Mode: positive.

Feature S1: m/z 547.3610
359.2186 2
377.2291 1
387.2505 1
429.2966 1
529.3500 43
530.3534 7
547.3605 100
Likely formula C30H52O7 ([M+Na]+, ion C30H52NaO7+). Retention 6.7 min.
Annotated peaks: m/z 529.3500 C30H50NaO6+ (H2O lost); m/z 547.3605 precursor

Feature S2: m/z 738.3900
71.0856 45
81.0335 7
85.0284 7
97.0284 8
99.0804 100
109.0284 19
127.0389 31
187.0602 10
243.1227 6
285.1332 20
Likely formula C34H56O16 ([M+NH4]+, ion C34H60NO16+). Retention 6.7 min.
Annotated peaks: m/z 71.0856 C5H11+; m/z 81.0335 C5H5O+; m/z 85.0284 C4H5O2+; m/z 97.0284 C5H5O2+; m/z 99.0804 C6H11O+; m/z 109.0284 C6H5O2+; m/z 127.0389 C6H7O3+; m/z 187.0602 C8H11O5+; m/z 243.1227 C12H19O5+; m/z 285.1332 C14H21O6+

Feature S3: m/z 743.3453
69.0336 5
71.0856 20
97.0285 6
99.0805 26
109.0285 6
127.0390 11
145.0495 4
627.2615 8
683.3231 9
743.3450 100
Likely formula C34H56O16 ([M+Na]+, ion C34H56NaO16+). Likely class: Saccharolipids. Retention 6.7 min.
Annotated peaks: m/z 69.0336 C4H5O+; m/z 71.0856 C5H11+; m/z 97.0285 C5H5O2+; m/z 99.0805 C6H11O+; m/z 109.0285 C6H5O2+; m/z 127.0390 C6H7O3+; m/z 145.0495 C6H9O4+; m/z 627.2615 C28H44NaO14+ (C6H12O2 lost); m/z 683.3231 C32H52NaO14+ (C2H4O2 lost); m/z 743.3450 precursor

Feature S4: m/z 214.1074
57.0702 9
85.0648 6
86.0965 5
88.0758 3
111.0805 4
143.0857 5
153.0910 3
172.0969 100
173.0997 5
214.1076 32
Composition C10H16NO4+; not identified further. Retention 6.7 min.
Annotated peaks: m/z 57.0702 C4H9+ (C6H7NO4 lost); m/z 85.0648 C5H9O+ (C5H7NO3 lost); m/z 86.0965 C5H12N+ (C5H4O4 lost); m/z 172.0969 C8H14NO3+ (C2H2O lost); m/z 214.1076 precursor

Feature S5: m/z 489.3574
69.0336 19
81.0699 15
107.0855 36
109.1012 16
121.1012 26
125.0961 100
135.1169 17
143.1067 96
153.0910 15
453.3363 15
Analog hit: Cycloastragenol | CC(C)(O)C1CCC(C)(C2C(O)CC3(C)C4CC(O)C5C(C)(C)C(O)CCC56CC46CCC23C)O1 | [M+H-H2O]+ | delta +15.9949 | +O. That gives C30H49O5+. The formula is firmer than the structure. Retention 6.8 min.
Annotated peaks: m/z 69.0336 C4H5O+; m/z 81.0699 C6H9+; m/z 107.0855 C8H11+; m/z 109.1012 C8H13+; m/z 125.0961 C8H13O+; m/z 135.1169 C10H15+; m/z 143.1067 C8H15O2+; m/z 453.3363 C30H45O3+ (2 H2O lost)

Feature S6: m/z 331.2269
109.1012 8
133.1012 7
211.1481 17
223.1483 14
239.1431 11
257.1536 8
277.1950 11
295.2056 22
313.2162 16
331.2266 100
Likely formula C21H30O3 ([M+H]+, ion C21H31O3+). Retention 6.8 min.
Annotated peaks: m/z 109.1012 C8H13+; m/z 133.1012 C10H13+ (C11H18O3 lost); m/z 211.1481 C16H19+ (C5H12O3 lost); m/z 257.1536 C17H21O2+ (C4H10O lost); m/z 277.1950 C21H25+ (3 H2O lost); m/z 295.2056 C21H27O+ (2 H2O lost); m/z 313.2162 C21H29O2+ (H2O lost); m/z 331.2266 precursor

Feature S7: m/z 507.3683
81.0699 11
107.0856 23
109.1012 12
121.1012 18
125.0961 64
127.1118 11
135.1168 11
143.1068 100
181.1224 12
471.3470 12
Level 3: related to the [M+H-H2O]+ ion of Cycloastragenol, CC(C)(O)C1CCC(C)(C2C(O)CC3(C)C4CC(O)C5C(C)(C)C(O)CCC56CC46CCC23C)O1, with +H2O2 (+34.0055 Da). That gives C30H51O6+. The link is tentative. Retention 6.8 min.
Annotated peaks: m/z 81.0699 C6H9+; m/z 107.0856 C8H11+; m/z 109.1012 C8H13+; m/z 125.0961 C8H13O+; m/z 127.1118 C8H15O+; m/z 135.1168 C10H15+; m/z 143.1068 C8H15O2+; m/z 181.1224 C11H17O2+; m/z 471.3470 C30H47O4+ (2 H2O lost)

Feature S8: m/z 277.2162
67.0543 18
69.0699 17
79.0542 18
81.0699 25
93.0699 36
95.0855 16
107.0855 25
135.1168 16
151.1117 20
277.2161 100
Composition C18H29O2+; not identified further. Retention 6.8 min.
Annotated peaks: m/z 67.0543 C5H7+; m/z 69.0699 C5H9+; m/z 79.0542 C6H7+ (C12H22O2 lost); m/z 81.0699 C6H9+ (C12H20O2 lost); m/z 93.0699 C7H9+ (C11H20O2 lost); m/z 95.0855 C7H11+ (C11H18O2 lost); m/z 107.0855 C8H11+ (C10H18O2 lost); m/z 135.1168 C10H15+ (C8H14O2 lost); m/z 151.1117 C10H15O+ (C8H14O lost); m/z 277.2161 precursor

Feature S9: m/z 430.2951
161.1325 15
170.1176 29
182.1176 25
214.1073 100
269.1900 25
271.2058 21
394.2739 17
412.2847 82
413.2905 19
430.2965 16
Level 3: C26H39NO4 | [M+H]+ | CCC(C)c1c(O)c(C(=O)C2C3C(C)CC(C)CC3C=CC2C2(C)OC2C)c(O)n1C or isomer. Retention 6.8 min.
Annotated peaks: m/z 161.1325 C12H17+; m/z 170.1176 C9H16NO2+; m/z 182.1176 C10H16NO2+; m/z 214.1073 C10H16NO4+; m/z 394.2739 C26H36NO2+ (2 H2O lost); m/z 412.2847 C26H38NO3+ (H2O lost); m/z 430.2965 precursor

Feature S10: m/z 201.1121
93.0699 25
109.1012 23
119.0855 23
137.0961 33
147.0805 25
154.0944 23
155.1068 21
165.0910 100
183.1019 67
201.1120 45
Composition C10H17O4+; not identified further. Retention 6.8 min.
Annotated peaks: m/z 93.0699 C7H9+ (C3H8O4 lost); m/z 109.1012 C8H13+ (C2H4O4 lost); m/z 119.0855 C9H11+ (CH6O4 lost); m/z 137.0961 C9H13O+ (CH2O2 + H2O lost); m/z 147.0805 C10H11O+ (3 H2O lost); m/z 155.1068 C9H15O2+ (CH2O2 lost); m/z 165.0910 C10H13O2+ (2 H2O lost); m/z 183.1019 C10H15O3+ (H2O lost); m/z 201.1120 precursor

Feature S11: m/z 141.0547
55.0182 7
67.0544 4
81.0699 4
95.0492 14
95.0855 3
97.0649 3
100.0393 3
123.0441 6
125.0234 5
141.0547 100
Composition C7H9O3+; not identified further. Retention 6.8 min.
Annotated peaks: m/z 55.0182 C3H3O+ (C4H6O2 lost); m/z 67.0544 C5H7+ (C2H2O3 lost); m/z 95.0492 C6H7O+ (CH2O2 lost); m/z 97.0649 C6H9O+ (CO2 lost); m/z 123.0441 C7H7O2+ (H2O lost); m/z 125.0234 C6H5O3+ (CH4 lost); m/z 141.0547 precursor

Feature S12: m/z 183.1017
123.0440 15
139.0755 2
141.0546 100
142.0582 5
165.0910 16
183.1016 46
Composition C10H15O3+; not identified further. Retention 6.8 min.
Annotated peaks: m/z 123.0440 C7H7O2+ (C3H8O lost); m/z 141.0546 C7H9O3+ (C3H6 lost); m/z 165.0910 C10H13O2+ (H2O lost); m/z 183.1016 precursor

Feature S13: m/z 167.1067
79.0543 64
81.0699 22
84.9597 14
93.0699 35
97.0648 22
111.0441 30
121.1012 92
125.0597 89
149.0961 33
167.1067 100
Composition C10H15O2+; not identified further. Retention 6.9 min.
Annotated peaks: m/z 79.0543 C6H7+ (C4H8O2 lost); m/z 81.0699 C6H9+ (C4H6O2 lost); m/z 93.0699 C7H9+ (C3H6O2 lost); m/z 97.0648 C6H9O+ (C4H6O lost); m/z 111.0441 C6H7O2+ (C4H8 lost); m/z 125.0597 C7H9O2+ (C3H6 lost); m/z 149.0961 C10H13O+ (H2O lost); m/z 167.1067 precursor

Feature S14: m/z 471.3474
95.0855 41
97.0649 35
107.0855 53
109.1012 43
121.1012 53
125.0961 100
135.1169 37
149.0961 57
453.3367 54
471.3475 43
Composition C30H47O4+; not identified further. Retention 6.9 min.
Annotated peaks: m/z 95.0855 C7H11+; m/z 97.0649 C6H9O+; m/z 107.0855 C8H11+; m/z 109.1012 C8H13+; m/z 125.0961 C8H13O+; m/z 135.1169 C10H15+; m/z 149.0961 C10H13O+; m/z 453.3367 C30H45O3+ (H2O lost); m/z 471.3475 precursor

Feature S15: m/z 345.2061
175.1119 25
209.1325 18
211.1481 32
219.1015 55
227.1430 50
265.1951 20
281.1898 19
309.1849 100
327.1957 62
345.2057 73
Composition C21H29O4+; not identified further. Retention 6.9 min.
Annotated peaks: m/z 175.1119 C12H15O+ (C9H14O3 lost); m/z 209.1325 C16H17+ (C5H12O4 lost); m/z 211.1481 C16H19+ (C5H10O4 lost); m/z 219.1015 C13H15O3+ (C8H14O lost); m/z 227.1430 C16H19O+ (C5H10O3 lost); m/z 265.1951 C20H25+ (CH4O4 lost); m/z 281.1898 C20H25O+ (CH2O2 + H2O lost); m/z 309.1849 C21H25O2+ (2 H2O lost); m/z 327.1957 C21H27O3+ (H2O lost); m/z 345.2057 precursor

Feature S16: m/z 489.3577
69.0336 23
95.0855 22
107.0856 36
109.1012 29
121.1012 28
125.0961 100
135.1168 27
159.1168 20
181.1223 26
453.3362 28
Composition C30H49O5+; not identified further. Retention 7.0 min.
Annotated peaks: m/z 69.0336 C4H5O+; m/z 95.0855 C7H11+; m/z 107.0856 C8H11+; m/z 109.1012 C8H13+; m/z 125.0961 C8H13O+; m/z 135.1168 C10H15+; m/z 159.1168 C12H15+; m/z 181.1223 C11H17O2+; m/z 453.3362 C30H45O3+ (2 H2O lost)

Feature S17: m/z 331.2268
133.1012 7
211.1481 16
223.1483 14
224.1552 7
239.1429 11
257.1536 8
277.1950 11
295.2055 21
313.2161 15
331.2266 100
Likely formula C21H30O3 ([M+H]+, ion C21H31O3+). Retention 7.0 min.
Annotated peaks: m/z 133.1012 C10H13+ (C11H18O3 lost); m/z 211.1481 C16H19+ (C5H12O3 lost); m/z 224.1552 C17H20+•; m/z 257.1536 C17H21O2+ (C4H10O lost); m/z 277.1950 C21H25+ (3 H2O lost); m/z 295.2055 C21H27O+ (2 H2O lost); m/z 313.2161 C21H29O2+ (H2O lost); m/z 331.2266 precursor

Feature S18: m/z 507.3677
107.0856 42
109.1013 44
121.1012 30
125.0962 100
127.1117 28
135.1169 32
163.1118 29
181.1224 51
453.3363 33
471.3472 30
Composition C30H51O6+; not identified further. Retention 7.0 min.
Annotated peaks: m/z 107.0856 C8H11+; m/z 109.1013 C8H13+; m/z 125.0962 C8H13O+; m/z 127.1117 C8H15O+; m/z 135.1169 C10H15+; m/z 163.1118 C11H15O+; m/z 181.1224 C11H17O2+; m/z 453.3363 C30H45O3+ (3 H2O lost); m/z 471.3472 C30H47O4+ (2 H2O lost)

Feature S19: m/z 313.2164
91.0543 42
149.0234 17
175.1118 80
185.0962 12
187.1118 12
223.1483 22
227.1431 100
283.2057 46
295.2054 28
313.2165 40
Composition C21H29O2+; not identified further. Retention 7.0 min.
Annotated peaks: m/z 91.0543 C7H7+; m/z 175.1118 C12H15O+ (C9H14O lost); m/z 185.0962 C13H13O+ (C8H16O lost); m/z 187.1118 C13H15O+ (C8H14O lost); m/z 223.1483 C17H19+ (C4H10O2 lost); m/z 227.1431 C16H19O+ (C5H10O lost); m/z 283.2057 C20H27O+ (CH2O lost); m/z 295.2054 C21H27O+ (H2O lost); m/z 313.2165 precursor

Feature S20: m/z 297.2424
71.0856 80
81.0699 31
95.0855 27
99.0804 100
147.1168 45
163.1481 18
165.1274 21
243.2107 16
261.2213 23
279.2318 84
Composition C18H33O3+; not identified further. Retention 7.0 min.
Annotated peaks: m/z 71.0856 C5H11+; m/z 81.0699 C6H9+; m/z 95.0855 C7H11+; m/z 99.0804 C6H11O+ (C12H22O2 lost); m/z 147.1168 C11H15+ (C7H18O3 lost); m/z 163.1481 C12H19+ (C6H14O3 lost); m/z 165.1274 C11H17O+ (C7H16O2 lost); m/z 243.2107 C18H27+ (3 H2O lost); m/z 261.2213 C18H29O+ (2 H2O lost); m/z 279.2318 C18H31O2+ (H2O lost)

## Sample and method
Organism or sample type: Alternaria
Instrument: Q Exactive
Preparation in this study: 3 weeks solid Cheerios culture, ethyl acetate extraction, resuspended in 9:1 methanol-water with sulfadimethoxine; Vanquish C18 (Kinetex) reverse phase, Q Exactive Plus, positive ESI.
Extract: ethyl acetate
Time: 3 weeks
Material: fungal culture extract
Method: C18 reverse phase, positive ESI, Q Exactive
Data set: Chemical and Genetic Fungal Diversity
Repository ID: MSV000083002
